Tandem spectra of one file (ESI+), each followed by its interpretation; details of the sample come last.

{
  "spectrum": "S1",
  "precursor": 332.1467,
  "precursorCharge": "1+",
  "ions": {"149.0600": [999, "C9H9O2+ (piece *CCOC(=O)c1ccccc1)"],"150.0648": 179,"165.0501": 41,"315.1222": [116, "C18H19O5+"]}
}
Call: Diethylene glycol dibenzoate, O=C(OCCOCCOC(=O)c1ccccc1)c1ccccc1; C18H18O5, [M+NH4]+. No standard was run. Likely class: Benzene and substituted derivatives. Confidence 0.95. Elutes at 2.0 min.
Ranked candidates for C18H18O5 [M+NH4]+: Diethylene glycol dibenzoate, O=C(OCCOCCOC(=O)c1ccccc1)c1ccccc1, p=0.95 | none of these, p=0.05

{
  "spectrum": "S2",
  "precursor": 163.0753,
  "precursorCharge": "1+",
  "ions": {"105.0342": [345, "C7H5O+"],"106.0325": 86,"163.0768": [999, "C10H11O2+ precursor"]}
}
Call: The ion is C10H11O2+. May be an in-source fragment. Confidence 1.00. Elutes at 2.0 min.

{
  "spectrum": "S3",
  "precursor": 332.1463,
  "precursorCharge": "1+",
  "ions": {"105.0330": [138, "C7H5O+ benzoyl"],"149.0600": [999, "C9H9O2+ (piece *CCOC(=O)c1ccccc1)"],"150.0592": 171,"315.1173": 107}
}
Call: Diethylene glycol dibenzoate, O=C(OCCOCCOC(=O)c1ccccc1)c1ccccc1; C18H18O5, [M+NH4]+. No standard was run. Likely class: Benzene and substituted derivatives. Confidence 0.96. Elutes at 3.1 min.
Ranked candidates for C18H18O5 [M+NH4]+: Diethylene glycol dibenzoate, O=C(OCCOCCOC(=O)c1ccccc1)c1ccccc1, p=0.96 | none of these, p=0.04

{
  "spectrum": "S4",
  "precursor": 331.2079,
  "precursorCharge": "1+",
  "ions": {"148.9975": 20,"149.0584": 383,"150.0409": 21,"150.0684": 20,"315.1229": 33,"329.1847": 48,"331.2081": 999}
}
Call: Likely formula C15H32O6 ([M+Na]+, ion C15H32NaO6+). Likely class: Organooxygen compounds. This ion alone may not settle the call. Confidence 0.92. Elutes at 3.3 min.

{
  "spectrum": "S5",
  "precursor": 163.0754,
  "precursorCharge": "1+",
  "ions": {"91.0565": 79,"104.9959": 67,"105.0336": [278, "C7H5O+"],"105.1166": 32,"106.1090": 46,"163.0756": [999, "C10H11O2+ precursor"]}
}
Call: The ion is C10H11O2+. May be an in-source fragment. Confidence 0.95. Elutes at 3.6 min.

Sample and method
MS platform: maXis
Run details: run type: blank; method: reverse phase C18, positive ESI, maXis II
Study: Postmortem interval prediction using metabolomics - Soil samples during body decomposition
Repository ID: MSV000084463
